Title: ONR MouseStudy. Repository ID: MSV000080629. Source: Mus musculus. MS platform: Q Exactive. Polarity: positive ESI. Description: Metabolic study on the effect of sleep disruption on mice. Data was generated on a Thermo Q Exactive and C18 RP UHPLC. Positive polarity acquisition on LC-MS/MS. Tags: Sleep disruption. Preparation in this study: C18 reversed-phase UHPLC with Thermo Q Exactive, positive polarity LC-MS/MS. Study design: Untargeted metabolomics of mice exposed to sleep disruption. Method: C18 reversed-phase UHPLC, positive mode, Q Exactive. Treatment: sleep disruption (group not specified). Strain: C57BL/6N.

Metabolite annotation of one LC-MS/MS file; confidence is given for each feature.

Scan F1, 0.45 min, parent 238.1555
58.0656 100 C3H8N+
70.0655 5 C4H8N+
72.0811 30 C4H10N+
84.0809 13 C5H10N+
86.0966 6 C5H12N+
87.0441 5 C4H7O2+
101.1073 24 C5H13N2+
102.0913 88 C5H12NO+
132.0806 8 C9H10N+
136.0757 11 C8H10NO+
146.0600 16 C9H8NO+ loss of C3H12N2O
150.0550 31 C8H8NO2+ loss of C4H12N2
165.0544 4
175.1215 4
176.0705 19
179.0563 9
193.0967 5 C10H13N2O2+ loss of C2H7N
194.0809 8
221.0921 5
221.1278 6 C12H17N2O2+ loss of NH3
224.0905 25
238.1557 13 C12H20N3O2+ precursor
Interpretation: The ion is C12H20N3O2+.

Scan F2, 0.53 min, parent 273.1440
70.0655 75 C4H8N+
72.0811 34 C4H10N+
84.0446 21 C4H6NO+
84.0809 100 C5H10N+
86.0600 14 C4H8NO+
86.0966 41 C5H12N+
112.0756 12 C6H10NO+
114.0549 12 C5H8NO2+
114.0667 14
116.0706 47 C5H10NO2+
128.0707 14 C6H10NO2+
129.1021 18 C6H13N2O+
130.0499 12 C5H8NO3+
130.0863 45 C6H12NO2+
142.0498 20 C6H8NO3+
173.0923 13 C7H13N2O3+
184.1083 22
209.1283 12 C11H17N2O2+ loss of CH2O2 + H2O
210.0886 33 C11H14O4+•
240.0980 33 C12H16O5+•
242.1136 27
273.1476 28 C12H21N2O5+ precursor
Interpretation: C12H21N2O5+; most likely C12H20N2O5 as [M+H]+. No structure assigned. Likely class: Carboxylic acids and derivatives.
Candidates for C12H20N2O5 [M+H]+, with the chance of each: NCCCCC(NC(=O)CC=CCC(=O)O)C(=O)O (in silico): 14%; NC(CCCCNC(=O)CC=CCC(=O)O)C(=O)O (in silico): 4%; none of these: 82%

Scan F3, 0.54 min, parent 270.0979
70.0655 93 C4H8N+
72.0810 28 C4H10N+
84.0446 26 C4H6NO+
84.0809 90 C5H10N+
86.0964 26 C5H12N+
108.0443 36 C6H6NO+
110.0714 40
114.0663 37
116.0706 34 C5H10NO2+
120.0806 21 C8H10N+
122.0237 68 C6H4NO2+
127.0390 70 C6H7O3+
138.0184 100 C6H4NO3+
152.0705 84 C8H10NO2+
154.0428 31
155.0454 30
224.0894 25
224.1252 26
252.0850 31 C12H14NO5+ loss of H2O
254.0291 70
254.0658 26 C11H12NO6+ loss of CH4
270.0982 30 C12H16NO6+ precursor
Interpretation: The ion is C12H16NO6+.

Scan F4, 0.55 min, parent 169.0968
70.0654 6 C4H8N+ loss of C4H5NO2
74.0715 6
84.0808 4 C5H10N+ loss of C3H3NO2
84.9599 3
97.0647 3 C6H9O+ loss of C2H4N2O
110.0601 4 C6H8NO+ loss of C2H5NO
120.0807 18
121.0759 5 C7H9N2+ loss of CH4O2
121.0842 8
122.0876 14
123.0551 3 C6H7N2O+ loss of C2H6O
124.0756 7 C7H10NO+ loss of CH3NO
126.0549 4 C6H8NO2+ loss of C2H5N
133.0759 39 C8H9N2+ loss of 2 H2O
134.0795 3
139.0865 5 C7H11N2O+ loss of CH2O
140.0341 17
140.0707 3 C7H10NO2+ loss of CH3N
151.0866 57 C8H11N2O+ loss of H2O
152.0706 8 C8H10NO2+ loss of NH3
152.0903 6
169.0971 100 C8H13N2O2+ precursor
Interpretation: C8H13N2O2+; most likely C8H12N2O2 as [M+H]+. No structure assigned.
Candidates for C8H12N2O2 [M+H]+, with the chance of each: 2-[5-(2-hydroxyethyl)pyrazin-2-yl]ethanol, OCCc1cnc(CCO)cn1: 30%; 2-[3-(2-hydroxyethyl)pyrazin-2-yl]ethanol, OCCc1nccnc1CCO: 11%; none of these: 59%

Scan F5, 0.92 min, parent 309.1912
60.0450 4 C2H6NO+
70.0654 14 C4H8N+
72.0812 23 C4H10N+
84.0810 26 C5H10N+
86.0965 17 C5H12N+
115.0869 5 C5H11N2O+
116.0708 4 C5H10NO2+
120.0809 5 C8H10N+
121.0285 11 C7H5O2+
129.1023 12 C6H13N2O+
130.0872 8 C6H12NO2+
165.0552 16 C9H9O3+
167.0340 5
178.0715 8
188.0710 10
197.0446 4
235.1439 5 C13H19N2O2+ loss of C2H6N2O
236.1281 48 C13H18NO3+ loss of C2H7N3
253.1546 11 C13H21N2O3+ loss of C2H4N2
278.1496 5 C14H20N3O3+ loss of CH5N
292.1667 11 C15H22N3O3+ loss of NH3
309.1923 100 C15H25N4O3+ precursor
Interpretation: Tentative composition C15H25N4O3+.

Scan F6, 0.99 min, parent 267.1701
56.0500 7 C3H6N+
70.0654 7 C4H8N+
72.0811 80 C4H10N+
74.0603 75 C3H8NO+
84.0810 38 C5H10N+
86.0963 9 C5H12N+
110.0714 8
112.0868 16
120.0807 31 C8H10N+
122.0710 23
124.0866 8
136.0611 6
136.0759 17 C8H10NO+
137.0596 54 C8H9O2+
164.0708 6 C9H10NO2+
166.0864 32 C9H12NO2+
179.0705 22 C10H11O3+ loss of C4H12N2
209.1283 18 C11H17N2O2+ loss of C3H6O
221.1286 7 C12H17N2O2+ loss of C2H6O
250.1434 92 C14H20NO3+ loss of NH3
251.1470 8
267.1700 100 C14H23N2O3+ precursor
Interpretation: The ion is C14H23N2O3+. Likely class: Phenols.

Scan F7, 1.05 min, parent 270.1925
60.0560 4
69.0703 3 C5H9+
70.0656 19 C4H8N+
71.0494 4 C4H7O+
72.0811 5 C4H10N+
81.0699 5 C6H9+
82.0654 4 C5H8N+
84.0808 16 C5H10N+
86.0963 5 C5H12N+
98.0602 6 C5H8NO+
110.0714 6 C5H8N3+
114.0666 5 C4H8N3O+
116.0705 5 C5H10NO2+
120.0813 3
140.0706 3 C7H10NO2+
183.1490 17 C10H19N2O+ loss of C2H5N3O
210.1606 4 C11H20N3O+ loss of CH4N2O
211.1439 78 C11H19N2O2+ loss of CH5N3
212.1477 11
253.1197 3
253.1656 19 C12H21N4O2+ loss of NH3
270.1925 100 C12H24N5O2+ precursor
Interpretation: C12H24N5O2+; most likely C12H23N5O2 as [M+H]+. No structure assigned. Likely class: Carboxylic acids and derivatives.
Candidates for C12H23N5O2 [M+H]+, with the chance of each: cyclo(L-Leu-Arg), CC(C)CC1NC(=O)C(CCCNC(=N)N)NC1=O: 36%; CCC(C)C1NC(=O)C(CCCNC(=N)N)NC1=O (in silico): 8%; none of these: 56%

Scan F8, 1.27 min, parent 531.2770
60.0450 22 C2H6NO+
70.0654 43 C4H8N+
84.0810 5 C5H10N+
86.0967 6 C5H12N+
105.0658 37 C3H9N2O2+
116.0699 4
140.0684 7
181.0612 17 C8H9N2O3+
203.1022 86 C8H15N2O4+
204.1059 7
216.0980 100 C8H14N3O4+
217.1016 4
316.1863 5 C14H26N3O5+
329.1825 8
473.6949 6
Interpretation: C22H39N6O9+; most likely C22H38N6O9 as [M+H]+. No structure assigned. Likely class: Polypeptides.

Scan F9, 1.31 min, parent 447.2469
70.0655 6 C4H8N+
72.0811 71 C4H10N+
84.0448 4
84.0812 4
86.0966 100 C5H12N+
102.0550 12 C4H8NO2+
106.0500 4 C3H8NO3+
116.0703 4 C5H10NO2+
140.0681 5
183.1120 4
201.1232 58 C9H17N2O3+
219.1339 34 C9H19N2O4+
229.1185 62 C10H17N2O4+
230.1212 3
342.2041 4
Interpretation: C19H35N4O8+; most likely C19H34N4O8 as [M+H]+. No structure assigned. Likely class: Polypeptides.
Candidates for C19H34N4O8 [M+H]+, with the chance of each: CCC(C)C(NC(=O)C(CCC(=O)O)NC(=O)C(N)C(C)C)C(=O)NC(CO)C(=O)O (in silico): 16%; none of these: 84%

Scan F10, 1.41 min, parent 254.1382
57.0704 10 C4H9+
69.0703 5 C5H9+
70.0654 24 C4H8N+
71.0495 13 C4H7O+
84.0808 27 C5H10N+
86.0963 11 C5H12N+
87.0440 10 C4H7O2+
95.0855 9 C7H11+
98.0601 5 C5H8NO+
107.0492 4 C7H7O+
110.0710 4
114.0661 4
116.0704 4
120.0809 23 C8H10N+
123.0551 9
138.0915 19 C8H12NO+
166.0865 13 C9H12NO2+ loss of C4H8O2
184.0966 100 C9H14NO3+ loss of C4H6O
185.1010 4
213.9228 11
236.0913 4
254.1406 10 C13H20NO4+ precursor
Interpretation: Tentative composition C13H20NO4+.

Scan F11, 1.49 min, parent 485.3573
70.0655 15 C4H8N+
84.0810 14 C5H10N+
102.0913 100 C5H12NO+
116.0708 9 C5H10NO2+
123.1168 10 C9H15+
184.1694 4 C11H22NO+
229.1539 6 C11H21N2O3+
302.1957 9 C15H28NO5+
485.3579 46 C26H49N2O6+ precursor
Interpretation: C26H49N2O6+; most likely C26H48N2O6 as [M+H]+. No structure assigned.
Candidates for C26H48N2O6 [M+H]+, with the chance of each: CC1(C)CC(OC(=O)CCC(=O)OC2CC(C)(C)N(CCO)C(C)(C)C2)CC(C)(C)N1CCO: 45%; CC1(C)CC(C(CC(=O)O)(C(=O)O)C2CC(C)(C)N(CCO)C(C)(C)C2)CC(C)(C)N1CCO: 9%; CCON1C(C)(C)CC(OC(=O)CCC(=O)OC2CC(C)(C)N(OCC)C(C)(C)C2)CC1(C)C: 9%; CON1C(C)(C)CC(OC(=O)CCCCC(=O)OC2CC(C)(C)N(OC)C(C)(C)C2)CC1(C)C: 6%; CC(O)N1C(C)(C)CC(OC(=O)CCC(=O)OC2CC(C)(C)N(C(C)O)C(C)(C)C2)CC1(C)C: 4%; none of these: 27%

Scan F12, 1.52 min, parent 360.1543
70.0655 41 C4H8N+
72.0812 40 C4H10N+
84.0446 8 C4H6NO+
84.0809 49 C5H10N+
86.0965 57 C5H12N+
116.0707 19 C5H10NO2+
129.1029 14 C6H13N2O+
130.0860 9 C6H12NO2+
143.1179 21 C7H15N2O+
145.0763 19 C9H9N2+
154.0655 16 C11H8N+
166.0611 21 C7H8N3O2+
169.0764 10 C11H9N2+
171.0915 100 C11H11N2+
171.1131 9 C8H15N2O2+
172.0955 16
189.1235 16 C8H17N2O3+
215.0813 75 C12H11N2O2+
217.0969 16 C12H13N2O2+
314.1494 18 C17H20N3O3+ loss of CH2O2
316.1662 18 C17H22N3O3+ loss of CO2
360.1535 30 C18H22N3O5+ precursor
Interpretation: C18H22N3O5+; most likely C18H21N3O5 as [M+H]+. No structure assigned.
Candidates for C18H21N3O5 [M+H]+, with the chance of each: CC(C)C(NC(=O)C1Cc2c([nH]c3ccccc23)C(C(=O)O)N1)C(=O)O (in silico): 10%; none of these: 90%

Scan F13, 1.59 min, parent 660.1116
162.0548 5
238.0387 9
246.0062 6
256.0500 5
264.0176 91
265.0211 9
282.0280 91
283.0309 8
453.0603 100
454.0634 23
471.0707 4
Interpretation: Unknown.

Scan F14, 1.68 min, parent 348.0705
70.0656 10 C4H8N+
72.0811 4
84.0809 10 C5H10N+
86.0966 11 C5H12N+
97.0284 4
114.0662 19 C4H8N3O+
116.0706 4
120.0808 4
136.0618 100 C5H6N5+
137.0662 5
331.1277 9
332.1134 4
348.0679 3 C10H15N5O7P+ precursor
Interpretation: The ion is C10H15N5O7P+. Likely class: Purine nucleotides.

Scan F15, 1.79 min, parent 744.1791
70.0655 9 C4H8N+
99.0554 10 C4H7N2O+
117.0367 4 C5H9OS+
136.0618 39 C5H6N5+
142.0861 3
159.0585 19 C6H11N2OS+
184.0967 9
215.0853 18
261.1273 7
317.1525 100
318.1557 14
348.0717 24
349.0730 3
Interpretation: The ion is C24H40N7O14P2S+. Likely class: Fatty Acyls.

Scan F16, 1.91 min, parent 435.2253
70.0655 87 C4H8N+
71.0686 3
72.0810 4
84.0809 5 C5H10N+
86.0965 5 C5H12N+
116.0707 4
136.0758 16 C8H10NO+
143.0816 3
169.1341 3
193.0971 14 C10H13N2O2+
215.1391 100 C10H19N2O3+
216.1423 11
Interpretation: C21H31N4O6+; most likely C21H30N4O6 as [M+H]+. No structure assigned. Likely class: Polypeptides.
Candidates for C21H30N4O6 [M+H]+, with the chance of each: CC(C)C(NC(=O)C1CCCN1C(=O)C(Cc1ccc(O)cc1)NC(=O)CN)C(=O)O (in silico): 21%; none of these: 79%

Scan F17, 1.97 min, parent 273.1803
70.0653 2 C4H8N+
81.0449 1 C4H5N2+
84.0808 2 C5H10N+
86.0964 2 C5H12N+
99.0553 2 C4H7N2O+
175.1111 1 C12H15O+ loss of CH10N2O3
182.1542 2 C11H20NO+ loss of C2H5NO3
184.1333 2 C10H18NO2+ loss of C3H7NO2
191.1543 2 C12H19N2+ loss of CH6O4
192.1380 2 C12H18NO+ loss of CH7NO3
193.1216 3 C12H17O2+ loss of CH8N2O2
202.0607 2
210.1490 5 C12H20NO2+ loss of CH5NO2
211.1306 4
219.1495 8 C13H19N2O+ loss of 3 H2O
220.1523 1
237.1602 6 C13H21N2O2+ loss of 2 H2O
246.0508 1
255.1127 3
255.1699 14 C13H23N2O3+ loss of H2O
256.1699 2
273.1805 100 C13H25N2O4+ precursor
Interpretation: C13H25N2O4+; most likely C13H24N2O4 as [M+H]+. No structure assigned.

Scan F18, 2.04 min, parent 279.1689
70.0654 6 C4H8N+
84.0809 13 C5H10N+
86.0965 15 C5H12N+
116.0704 4
120.0807 100 C8H10N+
121.0840 10
132.1019 4 C6H14NO2+
233.1649 6 C14H21N2O+ loss of CH2O2
279.1702 10 C15H23N2O3+ precursor
Interpretation: The ion is C15H23N2O3+. Likely class: Carboxylic acids and derivatives.

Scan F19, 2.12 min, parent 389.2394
60.0449 3
70.0654 7 C4H8N+
72.0809 6 C4H10N+
84.0809 12 C5H10N+
86.0965 100 C5H12N+
87.0553 5 C3H7N2O+
87.0998 5
110.0711 4
116.0704 7 C5H10NO2+
126.0549 4
130.0862 4 C6H12NO2+
164.0342 27 C8H6NO3+
173.1285 78 C8H17N2O2+
174.1316 6
178.0499 3
189.1234 46 C8H17N2O3+
190.1262 4
201.1233 39 C9H17N2O3+
202.1261 4
224.0555 65
225.0590 8
314.2073 4
Interpretation: C17H33N4O6+; most likely C17H32N4O6 as [M+H]+. No structure assigned. Likely class: Polypeptides.
Candidates for C17H32N4O6 [M+H]+, with the chance of each: CC(C)CC(NC(=O)C(N)CO)C(=O)NC(CC(C)C)C(=O)NCC(=O)O (in silico): 12%; CCC(C)C(NC(=O)C(N)CO)C(=O)NC(CC(C)C)C(=O)NCC(=O)O (in silico): 3%; none of these: 85%

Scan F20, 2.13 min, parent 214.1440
70.0654 10 C4H8N+
72.0810 10 C4H10N+
84.0808 22 C5H10N+
84.9598 8
88.0756 6 C4H10NO+
91.0543 6 C7H7+
95.0853 11 C7H11+
107.0854 6 C8H11+
109.1012 10 C8H13+
114.0660 11
124.1117 8 C8H14N+ loss of C3H6O3
135.1165 7 C10H15+ loss of CH5NO3
137.0961 8 C9H13O+ loss of C2H7NO2
154.1222 14 C9H16NO+ loss of C2H4O2
155.0700 9 C8H11O3+ loss of C3H9N
168.1380 11 C10H18NO+ loss of CH2O2
170.1175 7 C9H16NO2+ loss of C2H4O
176.9379 7
196.0963 7
196.1331 78 C11H18NO2+ loss of H2O
197.1357 7
214.1436 100 C11H20NO3+ precursor
Interpretation: C11H20NO3+; most likely C11H19NO3 as [M+H]+. No structure assigned.
